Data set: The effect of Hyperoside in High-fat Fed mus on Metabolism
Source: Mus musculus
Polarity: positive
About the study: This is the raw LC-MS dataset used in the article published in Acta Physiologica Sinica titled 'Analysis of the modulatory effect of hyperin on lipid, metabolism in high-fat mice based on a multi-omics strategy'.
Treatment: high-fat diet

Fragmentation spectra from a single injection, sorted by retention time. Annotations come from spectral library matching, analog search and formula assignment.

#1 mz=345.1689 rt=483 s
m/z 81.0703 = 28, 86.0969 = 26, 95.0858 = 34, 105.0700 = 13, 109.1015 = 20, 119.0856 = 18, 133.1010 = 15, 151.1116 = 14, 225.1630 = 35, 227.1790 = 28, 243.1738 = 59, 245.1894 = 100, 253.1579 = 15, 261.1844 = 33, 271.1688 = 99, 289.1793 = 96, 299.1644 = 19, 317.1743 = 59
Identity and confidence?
The ion is best explained as C20H25O5+.
Assigned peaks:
- 81.0703 C6H9+
- 95.0858 C7H11+
- 105.0700 C8H9+
- 109.1015 C8H13+
- 119.0856 C9H11+
- 133.1010 C10H13+
- 151.1116 C10H15O+ (C10H10O4 lost)
- 225.1630 C17H21+ (C3H4O5 lost)
- 227.1790 C17H23+ (C3H2O5 lost)
- 243.1738 C17H23O+ (C3H2O4 lost)
- 245.1894 C17H25O+ (C3O4 lost)
- 253.1579 C18H21O+ (C2H4O4 lost)
- 261.1844 C17H25O2+ (C3O3 lost)
- 271.1688 C18H23O2+ (C2H2O3 lost)
- 289.1793 C18H25O3+ (C2O2 lost)
- 299.1644 C19H23O3+ (CH2O2 lost)
- 317.1743 C19H25O4+ (CO lost)

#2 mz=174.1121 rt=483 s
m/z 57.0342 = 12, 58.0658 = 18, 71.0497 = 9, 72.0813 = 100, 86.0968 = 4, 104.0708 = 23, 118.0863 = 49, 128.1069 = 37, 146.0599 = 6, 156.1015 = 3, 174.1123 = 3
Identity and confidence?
Ion C8H16NO3+, likely [M+H]+ of C8H15NO3; structure open. Class: Carboxylic acids and derivatives.
Assigned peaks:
- 57.0342 C3H5O+ (C5H11NO2 lost)
- 58.0658 C3H8N+ (C5H8O3 lost)
- 71.0497 C4H7O+ (C4H9NO2 lost)
- 72.0813 C4H10N+ (C4H6O3 lost)
- 104.0708 C4H10NO2+ (C4H6O lost)
- 118.0863 C5H12NO2+ (C3H4O lost)
- 128.1069 C7H14NO+ (CH2O2 lost)
- 174.1123 C8H16NO3+ precursor

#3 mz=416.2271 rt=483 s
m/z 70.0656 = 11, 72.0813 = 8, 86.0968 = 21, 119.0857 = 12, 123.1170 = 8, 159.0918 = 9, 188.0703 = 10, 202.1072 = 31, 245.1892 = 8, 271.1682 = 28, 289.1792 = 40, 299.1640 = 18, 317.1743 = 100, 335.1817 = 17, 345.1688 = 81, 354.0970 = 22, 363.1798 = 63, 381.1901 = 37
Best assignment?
The ion is C20H34NO8+.
Assigned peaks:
- 119.0857 C9H11+
- 123.1170 C9H15+
- 188.0703 C11H10NO2+
- 202.1072 C9H16NO4+
- 245.1892 C17H25O+ (C3H9NO7 lost)
- 289.1792 C18H25O3+ (C2H9NO5 lost)
- 299.1640 C19H23O3+ (CH11NO5 lost)
- 317.1743 C19H25O4+ (CH9NO4 lost)
- 345.1688 C20H25O5+ (H9NO3 lost)
- 363.1798 C20H27O6+ (2 H2O + NH3 lost)
- 381.1901 C20H29O7+ (H2O + NH3 lost)

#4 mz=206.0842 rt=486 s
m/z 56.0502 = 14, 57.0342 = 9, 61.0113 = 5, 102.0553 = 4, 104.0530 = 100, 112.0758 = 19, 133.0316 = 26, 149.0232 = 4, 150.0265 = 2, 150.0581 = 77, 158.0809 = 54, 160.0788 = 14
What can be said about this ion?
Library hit: CCC(=O)NC(CCSC)C(=O)O; C8H15NO3S; [M+H]+.
Assigned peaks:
- 56.0502 C3H6N+ (C5H10O3S lost)
- 57.0342 C3H5O+ (C5H11NO2S lost)
- 61.0113 C2H5S+ (C6H11NO3 lost)
- 102.0553 C4H8NO2+ (C4H8OS lost)
- 104.0530 C4H10NS+ (C4H6O3 lost)
- 112.0758 C6H10NO+ (C2H6O2S lost)
- 133.0316 C5H9O2S+ (C3H7NO lost)
- 150.0581 C5H12NO2S+ (C3H4O lost)
- 158.0809 C7H12NO3+ (CH4S lost)
- 160.0788 C7H14NOS+ (CH2O2 lost)

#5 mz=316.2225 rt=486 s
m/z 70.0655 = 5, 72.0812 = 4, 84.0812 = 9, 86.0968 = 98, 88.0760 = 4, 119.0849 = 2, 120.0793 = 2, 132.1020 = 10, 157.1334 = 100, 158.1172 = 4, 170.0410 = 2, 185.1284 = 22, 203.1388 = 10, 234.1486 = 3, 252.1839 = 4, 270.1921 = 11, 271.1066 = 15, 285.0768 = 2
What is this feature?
Ion C15H30N3O4+, likely [M+H]+ of C15H29N3O4; structure open.
Assigned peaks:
- 70.0655 C4H8N+
- 72.0812 C4H10N+
- 84.0812 C5H10N+
- 86.0968 C5H12N+
- 132.1020 C6H14NO2+ (C9H16N2O2 lost)
- 157.1334 C8H17N2O+ (C7H13NO3 lost)
- 158.1172 C8H16NO2+ (C7H14N2O2 lost)
- 185.1284 C9H17N2O2+ (C6H13NO2 lost)
- 203.1388 C9H19N2O3+ (C6H11NO lost)
Possible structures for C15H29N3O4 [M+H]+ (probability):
- Ala-Ile-Ile, CCC(C)C(NC(=O)C(NC(=O)C(C)N)C(C)CC)C(=O)O, p=0.08
- Ala-Ile-Leu, CCC(C)C(NC(=O)C(C)N)C(=O)NC(CC(C)C)C(=O)O, p=0.06
- Ala-Leu-Ile, CCC(C)C(NC(=O)C(CC(C)C)NC(=O)C(C)N)C(=O)O, p=0.05
- Ala-Leu-Leu, CC(C)CC(NC(=O)C(CC(C)C)NC(=O)C(C)N)C(=O)O, p=0.03
- other, p=0.78

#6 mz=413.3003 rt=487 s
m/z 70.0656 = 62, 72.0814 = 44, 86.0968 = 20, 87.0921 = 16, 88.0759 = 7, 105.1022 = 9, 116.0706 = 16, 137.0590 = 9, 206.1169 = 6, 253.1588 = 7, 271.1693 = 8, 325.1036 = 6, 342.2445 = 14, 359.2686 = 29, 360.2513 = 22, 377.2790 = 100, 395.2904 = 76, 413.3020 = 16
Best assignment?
Ion C22H41N2O5+, likely [M+H]+ of C22H40N2O5; structure open.
Assigned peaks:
- 70.0656 C4H8N+
- 72.0814 C4H10N+
- 86.0968 C5H12N+
- 87.0921 C4H11N2+
- 88.0759 C4H10NO+
- 105.1022 C4H13N2O+
- 116.0706 C5H10NO2+
- 137.0590 C8H9O2+
- 206.1169 C12H16NO2+
- 359.2686 C22H35N2O2+ (3 H2O lost)
- 377.2790 C22H37N2O3+ (2 H2O lost)
- 395.2904 C22H39N2O4+ (H2O lost)
- 413.3020 C22H41N2O5+ precursor

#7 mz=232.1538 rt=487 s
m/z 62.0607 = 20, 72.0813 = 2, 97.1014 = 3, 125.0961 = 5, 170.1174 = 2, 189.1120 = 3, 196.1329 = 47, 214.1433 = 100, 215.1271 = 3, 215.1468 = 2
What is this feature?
The ion is C11H22NO4+. Class: Hydroxy acids and derivatives.
Assigned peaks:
- 62.0607 C2H8NO+ (C9H14O3 lost)
- 125.0961 C8H13O+ (C3H9NO3 lost)
- 196.1329 C11H18NO2+ (2 H2O lost)
- 214.1433 C11H20NO3+ (H2O lost)

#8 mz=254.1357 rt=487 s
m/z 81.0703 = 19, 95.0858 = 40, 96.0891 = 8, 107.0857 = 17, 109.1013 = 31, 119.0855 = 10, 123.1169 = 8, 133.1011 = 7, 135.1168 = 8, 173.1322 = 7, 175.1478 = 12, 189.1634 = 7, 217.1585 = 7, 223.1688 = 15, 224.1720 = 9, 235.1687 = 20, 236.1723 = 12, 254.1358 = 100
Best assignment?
Ion C11H21NNaO4+, likely [M+Na]+ of C11H21NO4; structure open. This ion alone may not settle the call.
Assigned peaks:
- 81.0703 C6H9+ (C5H12NNaO4 lost)
- 95.0858 C7H11+ (C4H10NNaO4 lost)
- 107.0857 C8H11+ (C3H10NNaO4 lost)
- 109.1013 C8H13+ (C3H8NNaO4 lost)
- 119.0855 C9H11+ (C2H10NNaO4 lost)
- 123.1169 C9H15+ (C2H6NNaO4 lost)
- 133.1011 C10H13+ (CH8NNaO4 lost)
- 135.1168 C10H15+ (CH6NNaO4 lost)
- 254.1358 C11H21NNaO4+ precursor

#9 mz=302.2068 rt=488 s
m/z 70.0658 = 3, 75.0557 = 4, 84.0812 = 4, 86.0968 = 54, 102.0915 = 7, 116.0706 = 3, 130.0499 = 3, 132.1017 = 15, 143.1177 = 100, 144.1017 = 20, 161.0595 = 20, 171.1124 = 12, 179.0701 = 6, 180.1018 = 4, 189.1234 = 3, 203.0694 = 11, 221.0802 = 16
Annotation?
Ion C14H28N3O4+, likely [M+H]+ of C14H27N3O4; structure open.
Assigned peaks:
- 75.0557 C2H7N2O+
- 86.0968 C5H12N+
- 102.0915 C5H12NO+
- 132.1017 C6H14NO2+ (C8H14N2O2 lost)
- 143.1177 C7H15N2O+ (C7H13NO3 lost)
- 144.1017 C7H14NO2+ (C7H14N2O2 lost)
- 161.0595 C10H9O2+ (C4H19N3O2 lost)
- 171.1124 C8H15N2O2+ (C6H13NO2 lost)
Possible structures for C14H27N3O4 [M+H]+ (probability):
- Gly-Ile-Ile, CCC(C)C(NC(=O)C(NC(=O)CN)C(C)CC)C(=O)O, p=0.07
- Gly-Leu-Ile, CCC(C)C(NC(=O)C(CC(C)C)NC(=O)CN)C(=O)O, p=0.04
- Gly-Ile-Leu, CCC(C)C(NC(=O)CN)C(=O)NC(CC(C)C)C(=O)O, p=0.03
- other, p=0.86

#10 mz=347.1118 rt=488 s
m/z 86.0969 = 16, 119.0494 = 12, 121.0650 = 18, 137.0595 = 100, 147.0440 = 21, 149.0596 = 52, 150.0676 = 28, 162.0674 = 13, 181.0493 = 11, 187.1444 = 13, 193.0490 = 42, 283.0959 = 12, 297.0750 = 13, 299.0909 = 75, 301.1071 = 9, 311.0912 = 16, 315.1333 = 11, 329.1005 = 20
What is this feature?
Formula C18H18O7 ([M+H]+), rings plus double bonds: 10. No structure assigned.
Assigned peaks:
- 119.0494 C8H7O+
- 121.0650 C8H9O+
- 137.0595 C8H9O2+
- 147.0440 C9H7O2+
- 149.0596 C9H9O2+ (C9H10O5 lost)
- 150.0676 C9H10O2+•
- 162.0674 C10H10O2+•
- 181.0493 C9H9O4+ (C9H10O3 lost)
- 193.0490 C10H9O4+ (C8H10O3 lost)
- 283.0959 C17H15O4+ (CH2O2 + H2O lost)
- 297.0750 C17H13O5+ (CH6O2 lost)
- 299.0909 C17H15O5+ (CH4O2 lost)
- 301.1071 C17H17O5+ (CH2O2 lost)
- 311.0912 C18H15O5+ (2 H2O lost)

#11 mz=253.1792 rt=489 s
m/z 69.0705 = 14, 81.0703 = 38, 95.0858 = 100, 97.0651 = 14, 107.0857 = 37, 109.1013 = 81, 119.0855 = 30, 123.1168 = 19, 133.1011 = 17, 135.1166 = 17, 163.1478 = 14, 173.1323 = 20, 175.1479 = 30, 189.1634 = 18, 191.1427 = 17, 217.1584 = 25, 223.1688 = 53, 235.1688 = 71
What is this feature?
Ion C15H25O3+, likely [M+H]+ of C15H24O3; structure open.
Assigned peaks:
- 69.0705 C5H9+ (C10H16O3 lost)
- 81.0703 C6H9+ (C9H16O3 lost)
- 95.0858 C7H11+ (C8H14O3 lost)
- 97.0651 C6H9O+ (C9H16O2 lost)
- 107.0857 C8H11+ (C7H14O3 lost)
- 109.1013 C8H13+ (C7H12O3 lost)
- 119.0855 C9H11+ (C6H14O3 lost)
- 123.1168 C9H15+ (C6H10O3 lost)
- 133.1011 C10H13+ (C5H12O3 lost)
- 135.1166 C10H15+ (C5H10O3 lost)
- 163.1478 C12H19+ (C3H6O3 lost)
- 173.1323 C13H17+ (C2H8O3 lost)
- 175.1479 C13H19+ (C2H6O3 lost)
- 189.1634 C14H21+ (CH2O2 + H2O lost)
- 191.1427 C13H19O+ (C2H6O2 lost)
- 217.1584 C15H21O+ (2 H2O lost)
- 223.1688 C14H23O2+ (CH2O lost)
- 235.1688 C15H23O2+ (H2O lost)

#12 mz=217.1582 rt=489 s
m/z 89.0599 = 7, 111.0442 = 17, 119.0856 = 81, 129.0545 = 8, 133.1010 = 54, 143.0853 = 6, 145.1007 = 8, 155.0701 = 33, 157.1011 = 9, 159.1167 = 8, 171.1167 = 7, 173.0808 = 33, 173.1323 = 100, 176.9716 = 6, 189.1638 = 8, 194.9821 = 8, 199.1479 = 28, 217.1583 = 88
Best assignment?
The ion is C15H21O+.
Assigned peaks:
- 119.0856 C9H11+ (C6H10O lost)
- 133.1010 C10H13+ (C5H8O lost)
- 143.0853 C11H11+ (C4H10O lost)
- 145.1007 C11H13+ (C4H8O lost)
- 157.1011 C12H13+ (C3H8O lost)
- 159.1167 C12H15+ (C3H6O lost)
- 171.1167 C13H15+ (C2H6O lost)
- 173.1323 C13H17+ (C2H4O lost)
- 189.1638 C14H21+ (CO lost)
- 199.1479 C15H19+ (H2O lost)
- 217.1583 C15H21O+ precursor

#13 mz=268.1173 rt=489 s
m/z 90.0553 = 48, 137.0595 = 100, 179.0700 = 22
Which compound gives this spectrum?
Ion C13H18NO5+, likely [M+H]+ of C13H17NO5; structure open. Class: Carboxylic acids and derivatives.
Assigned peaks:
- 90.0553 C3H8NO2+ (C10H10O3 lost)
- 137.0595 C8H9O2+ (C5H9NO3 lost)
- 179.0700 C10H11O3+ (C3H7NO2 lost)
Possible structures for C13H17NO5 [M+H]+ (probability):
- COc1cc(CCC(=O)NC(C)C(=O)O)ccc1O (in silico), p=0.16
- other, p=0.84

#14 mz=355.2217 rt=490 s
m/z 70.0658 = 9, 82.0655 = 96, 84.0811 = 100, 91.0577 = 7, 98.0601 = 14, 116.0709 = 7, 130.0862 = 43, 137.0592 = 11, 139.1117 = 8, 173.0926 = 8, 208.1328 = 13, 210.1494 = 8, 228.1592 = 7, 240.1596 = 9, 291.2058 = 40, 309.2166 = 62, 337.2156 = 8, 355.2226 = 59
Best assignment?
Precursor ion composition C18H31N2O5+; no structure assigned.
Assigned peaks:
- 70.0658 C4H8N+
- 82.0655 C5H8N+
- 84.0811 C5H10N+
- 98.0601 C5H8NO+
- 116.0709 C5H10NO2+
- 130.0862 C6H12NO2+
- 137.0592 C8H9O2+
- 139.1117 C9H15O+
- 173.0926 C7H13N2O3+ (C11H18O2 lost)
- 208.1328 C12H18NO2+ (C6H13NO3 lost)
- 210.1494 C12H20NO2+ (C6H11NO3 lost)
- 228.1592 C12H22NO3+ (C6H9NO2 lost)
- 240.1596 C13H22NO3+ (C5H9NO2 lost)
- 291.2058 C17H27N2O2+ (CH2O2 + H2O lost)
- 309.2166 C17H29N2O3+ (CH2O2 lost)
- 355.2226 C18H31N2O5+ precursor

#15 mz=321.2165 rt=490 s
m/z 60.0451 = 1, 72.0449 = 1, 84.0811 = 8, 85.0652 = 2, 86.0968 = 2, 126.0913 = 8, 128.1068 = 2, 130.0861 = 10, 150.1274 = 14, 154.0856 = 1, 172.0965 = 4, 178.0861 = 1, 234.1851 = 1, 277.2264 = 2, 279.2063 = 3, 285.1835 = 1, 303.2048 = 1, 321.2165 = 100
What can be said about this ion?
Level 4: C18H28N2O3 | [M+H]+.
Assigned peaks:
- 60.0451 C2H6NO+
- 72.0449 C3H6NO+
- 84.0811 C5H10N+
- 85.0652 C5H9O+
- 86.0968 C5H12N+
- 126.0913 C7H12NO+ (C11H17NO2 lost)
- 128.1068 C7H14NO+ (C11H15NO2 lost)
- 130.0861 C6H12NO2+ (C12H17NO lost)
- 150.1274 C10H16N+ (C8H13NO3 lost)
- 154.0856 C8H12NO2+ (C10H17NO lost)
- 172.0965 C8H14NO3+ (C10H15N lost)
- 178.0861 C10H12NO2+ (C8H17NO lost)
- 234.1851 C15H24NO+ (C3H5NO2 lost)
- 277.2264 C17H29N2O+ (CO2 lost)
- 279.2063 C16H27N2O2+ (C2H2O lost)
- 321.2165 C18H29N2O3+ precursor

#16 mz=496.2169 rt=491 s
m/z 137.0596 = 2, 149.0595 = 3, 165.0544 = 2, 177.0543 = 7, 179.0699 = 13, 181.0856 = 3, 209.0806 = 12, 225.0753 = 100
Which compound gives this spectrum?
Ion C24H34NO10+, likely [M+NH4]+ of C24H30O10; structure open.
Assigned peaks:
- 177.0543 C10H9O3+
- 179.0699 C10H11O3+
- 209.0806 C11H13O4+
- 225.0753 C11H13O5+

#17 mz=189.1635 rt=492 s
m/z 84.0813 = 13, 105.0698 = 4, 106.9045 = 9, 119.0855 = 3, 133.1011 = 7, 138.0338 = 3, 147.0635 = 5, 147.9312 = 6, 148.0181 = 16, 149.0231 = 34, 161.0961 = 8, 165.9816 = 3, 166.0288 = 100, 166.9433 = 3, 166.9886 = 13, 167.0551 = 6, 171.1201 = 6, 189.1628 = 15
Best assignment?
Unassigned.

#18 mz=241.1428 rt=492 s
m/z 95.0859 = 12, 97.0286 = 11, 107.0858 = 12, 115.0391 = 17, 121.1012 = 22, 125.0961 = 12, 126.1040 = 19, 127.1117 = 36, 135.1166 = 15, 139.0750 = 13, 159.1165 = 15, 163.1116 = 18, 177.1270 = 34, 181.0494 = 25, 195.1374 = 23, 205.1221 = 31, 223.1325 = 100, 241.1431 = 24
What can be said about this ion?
Ion C13H21O4+, likely [M+H]+ of C13H20O4; structure open.
Assigned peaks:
- 95.0859 C7H11+ (C6H10O4 lost)
- 97.0286 C5H5O2+ (C8H16O2 lost)
- 107.0858 C8H11+ (C5H10O4 lost)
- 115.0391 C5H7O3+ (C8H14O lost)
- 121.1012 C9H13+ (C4H8O4 lost)
- 125.0961 C8H13O+ (C5H8O3 lost)
- 127.1117 C8H15O+ (C5H6O3 lost)
- 135.1166 C10H15+ (C3H6O4 lost)
- 139.0750 C8H11O2+ (C5H10O2 lost)
- 159.1165 C12H15+ (CH6O4 lost)
- 163.1116 C11H15O+ (C2H6O3 lost)
- 177.1270 C12H17O+ (CH2O2 + H2O lost)
- 195.1374 C12H19O2+ (CH2O2 lost)
- 205.1221 C13H17O2+ (2 H2O lost)
- 223.1325 C13H19O3+ (H2O lost)
- 241.1431 C13H21O4+ precursor

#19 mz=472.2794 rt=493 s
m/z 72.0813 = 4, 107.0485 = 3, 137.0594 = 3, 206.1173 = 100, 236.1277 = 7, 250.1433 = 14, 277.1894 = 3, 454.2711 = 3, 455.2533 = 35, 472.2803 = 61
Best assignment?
Ion C26H38N3O5+, likely [M+H]+ of C26H37N3O5; structure open. Class: Phenols.
Assigned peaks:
- 206.1173 C12H16NO2+
- 236.1277 C13H18NO3+
- 250.1433 C14H20NO3+
- 455.2533 C26H35N2O5+ (NH3 lost)
- 472.2803 C26H38N3O5+ precursor
Possible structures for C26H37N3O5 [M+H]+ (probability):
- COc1cc(CCC(=O)NCCCCNCCCNC(=O)CCc2ccc(O)cc2)ccc1O (in silico), p=0.18
- other, p=0.82

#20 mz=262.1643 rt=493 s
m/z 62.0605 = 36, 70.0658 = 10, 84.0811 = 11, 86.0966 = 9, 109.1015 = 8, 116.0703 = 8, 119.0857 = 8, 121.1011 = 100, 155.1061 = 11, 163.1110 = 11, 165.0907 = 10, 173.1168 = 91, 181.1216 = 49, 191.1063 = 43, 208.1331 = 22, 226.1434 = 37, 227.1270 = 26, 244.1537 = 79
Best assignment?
The ion is C12H24NO5+. This ion alone may not settle the call.
Assigned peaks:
- 109.1015 C8H13+ (C4H11NO5 lost)
- 119.0857 C9H11+ (C3H13NO5 lost)
- 121.1011 C9H13+ (C3H11NO5 lost)
- 155.1061 C9H15O2+ (C3H9NO3 lost)
- 163.1110 C11H15O+ (CH9NO4 lost)
- 165.0907 C10H13O2+ (C2H11NO3 lost)
- 173.1168 C9H17O3+ (C3H7NO2 lost)
- 181.1216 C11H17O2+ (CH7NO3 lost)
- 191.1063 C12H15O2+ (H9NO3 lost)
- 208.1331 C12H18NO2+ (3 H2O lost)
- 226.1434 C12H20NO3+ (2 H2O lost)
- 227.1270 C12H19O4+ (H2O + NH3 lost)
- 244.1537 C12H22NO4+ (H2O lost)

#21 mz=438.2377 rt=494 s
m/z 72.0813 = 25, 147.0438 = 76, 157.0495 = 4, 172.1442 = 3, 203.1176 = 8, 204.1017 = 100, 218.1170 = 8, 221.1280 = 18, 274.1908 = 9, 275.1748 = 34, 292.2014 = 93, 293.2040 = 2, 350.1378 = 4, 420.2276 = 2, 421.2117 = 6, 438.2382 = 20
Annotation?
Tentative: Dicoumaroyl Spermidine (C25H31N3O4, [M+H]+), O=C(C=Cc1ccc(O)cc1)NCCCCNCCCNC(=O)C=Cc1ccc(O)cc1, or a close isomer. Class: Benzenoids / Benzene and substituted derivatives.
Assigned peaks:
- 72.0813 C4H10N+
- 147.0438 C9H7O2+
- 172.1442 C8H18N3O+
- 203.1176 C12H15N2O+
- 204.1017 C12H14NO2+
- 221.1280 C12H17N2O2+
- 274.1908 C16H24N3O+ (C9H8O3 lost)
- 275.1748 C16H23N2O2+ (C9H9NO2 lost)
- 292.2014 C16H26N3O2+ (C9H6O2 lost)
- 420.2276 C25H30N3O3+ (H2O lost)
- 421.2117 C25H29N2O4+ (NH3 lost)
- 438.2382 C25H32N3O4+ precursor

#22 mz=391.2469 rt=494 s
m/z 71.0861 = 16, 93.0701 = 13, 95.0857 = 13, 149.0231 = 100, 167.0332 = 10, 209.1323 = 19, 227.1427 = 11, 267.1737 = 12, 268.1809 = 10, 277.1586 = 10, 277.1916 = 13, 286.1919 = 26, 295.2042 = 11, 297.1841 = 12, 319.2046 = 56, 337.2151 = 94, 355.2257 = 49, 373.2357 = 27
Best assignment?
The ion is C23H35O5+.
Assigned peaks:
- 71.0861 C5H11+
- 93.0701 C7H9+
- 95.0857 C7H11+
- 149.0231 C8H5O3+
- 167.0332 C8H7O4+
- 209.1323 C16H17+ (C7H18O5 lost)
- 227.1427 C16H19O+ (C7H16O4 lost)
- 277.1586 C20H21O+ (C3H14O4 lost)
- 286.1919 C19H26O2+•
- 297.1841 C20H25O2+ (C3H10O3 lost)
- 319.2046 C23H27O+ (H8O4 lost)
- 355.2257 C23H31O3+ (2 H2O lost)

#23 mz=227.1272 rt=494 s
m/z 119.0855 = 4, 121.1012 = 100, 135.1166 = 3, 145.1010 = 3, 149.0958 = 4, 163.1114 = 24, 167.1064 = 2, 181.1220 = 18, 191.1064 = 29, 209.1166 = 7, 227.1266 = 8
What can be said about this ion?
The ion is C12H19O4+. Possibly an in-source product of 20.
Assigned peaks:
- 119.0855 C9H11+ (C3H8O4 lost)
- 121.1012 C9H13+ (C3H6O4 lost)
- 163.1114 C11H15O+ (CH2O2 + H2O lost)
- 181.1220 C11H17O2+ (CH2O2 lost)
- 191.1064 C12H15O2+ (2 H2O lost)
- 209.1166 C12H17O3+ (H2O lost)
- 227.1266 C12H19O4+ precursor

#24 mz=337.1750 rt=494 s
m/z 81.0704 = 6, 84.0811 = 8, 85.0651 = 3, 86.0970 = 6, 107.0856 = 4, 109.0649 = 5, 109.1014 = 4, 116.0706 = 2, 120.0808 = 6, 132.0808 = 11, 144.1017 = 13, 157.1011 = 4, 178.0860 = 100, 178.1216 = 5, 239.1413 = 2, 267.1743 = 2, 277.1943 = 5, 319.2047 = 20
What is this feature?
Ion C17H25N2O5+, likely [M+H]+ of C17H24N2O5; structure open. Class: Carboxylic acids and derivatives.
Assigned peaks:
- 81.0704 C6H9+
- 84.0811 C5H10N+
- 86.0970 C5H12N+
- 107.0856 C8H11+
- 109.0649 C7H9O+
- 109.1014 C8H13+
- 120.0808 C8H10N+
- 132.0808 C9H10N+
- 144.1017 C7H14NO2+ (C10H11NO3 lost)
- 157.1011 C12H13+ (C5H12N2O5 lost)
- 178.0860 C10H12NO2+ (C7H13NO3 lost)
Possible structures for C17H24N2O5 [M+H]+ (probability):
- CC(C)CC(NC(=O)C(Cc1ccccc1)NCC(=O)O)C(=O)O, p=0.23
- CCC(C)C(NC(=O)C(Cc1ccccc1)NCC(=O)O)C(=O)O (in silico), p=0.09
- other, p=0.68

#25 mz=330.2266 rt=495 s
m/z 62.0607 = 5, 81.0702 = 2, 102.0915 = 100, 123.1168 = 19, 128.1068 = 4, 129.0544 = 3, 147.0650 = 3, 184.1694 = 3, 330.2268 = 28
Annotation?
Ion C17H32NO5+, likely [M+H]+ of C17H31NO5; structure open. Class: Fatty Acyls.
Assigned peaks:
- 62.0607 C2H8NO+
- 102.0915 C5H12NO+
- 123.1168 C9H15+
- 330.2268 C17H32NO5+ precursor
Possible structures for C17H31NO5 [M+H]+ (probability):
- CCOC(=O)CCC(=O)OC1CC(C)(C)N(CCO)C(C)(C)C1 (in silico), p=0.20
- CCOC(=O)CCC(=O)OC(C)N1C(C)(C)CC(O)CC1(C)C, p=0.03
- other, p=0.77

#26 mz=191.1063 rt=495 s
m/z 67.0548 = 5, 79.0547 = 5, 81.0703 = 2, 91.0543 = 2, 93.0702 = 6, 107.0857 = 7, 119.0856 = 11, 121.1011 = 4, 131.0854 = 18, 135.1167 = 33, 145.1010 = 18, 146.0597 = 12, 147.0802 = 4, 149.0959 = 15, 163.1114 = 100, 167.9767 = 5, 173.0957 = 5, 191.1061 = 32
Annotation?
The ion is C12H15O2+.
Assigned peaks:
- 67.0548 C5H7+ (C7H8O2 lost)
- 79.0547 C6H7+ (C6H8O2 lost)
- 93.0702 C7H9+ (C5H6O2 lost)
- 107.0857 C8H11+ (C4H4O2 lost)
- 119.0856 C9H11+ (C3H4O2 lost)
- 131.0854 C10H11+ (C2H4O2 lost)
- 135.1167 C10H15+ (C2O2 lost)
- 145.1010 C11H13+ (CH2O2 lost)
- 149.0959 C10H13O+ (C2H2O lost)
- 163.1114 C11H15O+ (CO lost)
- 173.0957 C12H13O+ (H2O lost)
- 191.1061 C12H15O2+ precursor

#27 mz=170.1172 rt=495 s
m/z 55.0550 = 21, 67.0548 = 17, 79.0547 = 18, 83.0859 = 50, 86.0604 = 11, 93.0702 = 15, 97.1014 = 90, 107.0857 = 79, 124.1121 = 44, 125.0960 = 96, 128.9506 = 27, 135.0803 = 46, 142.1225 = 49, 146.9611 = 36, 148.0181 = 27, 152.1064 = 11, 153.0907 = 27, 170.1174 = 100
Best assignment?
The ion is C9H16NO2+.
Assigned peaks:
- 55.0550 C4H7+ (C5H9NO2 lost)
- 67.0548 C5H7+ (C4H9NO2 lost)
- 79.0547 C6H7+ (C3H9NO2 lost)
- 83.0859 C6H11+ (C3H5NO2 lost)
- 86.0604 C4H8NO+ (C5H8O lost)
- 93.0702 C7H9+ (C2H7NO2 lost)
- 97.1014 C7H13+ (C2H3NO2 lost)
- 107.0857 C8H11+ (CH5NO2 lost)
- 124.1121 C8H14N+ (CH2O2 lost)
- 125.0960 C8H13O+ (CH3NO lost)
- 135.0803 C9H11O+ (H2O + NH3 lost)
- 142.1225 C8H16NO+ (CO lost)
- 152.1064 C9H14NO+ (H2O lost)
- 153.0907 C9H13O2+ (NH3 lost)
- 170.1174 C9H16NO2+ precursor

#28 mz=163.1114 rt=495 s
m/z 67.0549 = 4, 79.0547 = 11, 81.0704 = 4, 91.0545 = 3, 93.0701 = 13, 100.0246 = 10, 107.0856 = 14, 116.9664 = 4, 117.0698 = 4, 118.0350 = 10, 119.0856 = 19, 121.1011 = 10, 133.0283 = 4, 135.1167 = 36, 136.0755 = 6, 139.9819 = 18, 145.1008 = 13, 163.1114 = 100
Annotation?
The ion is C11H15O+.
Assigned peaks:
- 67.0549 C5H7+ (C6H8O lost)
- 79.0547 C6H7+ (C5H8O lost)
- 81.0704 C6H9+ (C5H6O lost)
- 91.0545 C7H7+ (C4H8O lost)
- 93.0701 C7H9+ (C4H6O lost)
- 107.0856 C8H11+ (C3H4O lost)
- 117.0698 C9H9+ (C2H6O lost)
- 119.0856 C9H11+ (C2H4O lost)
- 121.1011 C9H13+ (C2H2O lost)
- 135.1167 C10H15+ (CO lost)
- 145.1008 C11H13+ (H2O lost)
- 163.1114 C11H15O+ precursor

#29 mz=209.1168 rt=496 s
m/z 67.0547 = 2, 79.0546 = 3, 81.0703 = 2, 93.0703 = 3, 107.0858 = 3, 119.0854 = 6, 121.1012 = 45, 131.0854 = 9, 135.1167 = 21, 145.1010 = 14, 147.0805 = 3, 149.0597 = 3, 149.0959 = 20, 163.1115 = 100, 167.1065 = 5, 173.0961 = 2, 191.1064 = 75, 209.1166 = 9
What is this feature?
Ion C12H17O3+, likely [M+H]+ of C12H16O3; structure open.
Assigned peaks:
- 119.0854 C9H11+ (C3H6O3 lost)
- 121.1012 C9H13+ (C3H4O3 lost)
- 131.0854 C10H11+ (C2H6O3 lost)
- 135.1167 C10H15+ (C2H2O3 lost)
- 145.1010 C11H13+ (CH2O2 + H2O lost)
- 149.0959 C10H13O+ (C2H4O2 lost)
- 163.1115 C11H15O+ (CH2O2 lost)
- 167.1065 C10H15O2+ (C2H2O lost)
- 191.1064 C12H15O2+ (H2O lost)
- 209.1166 C12H17O3+ precursor
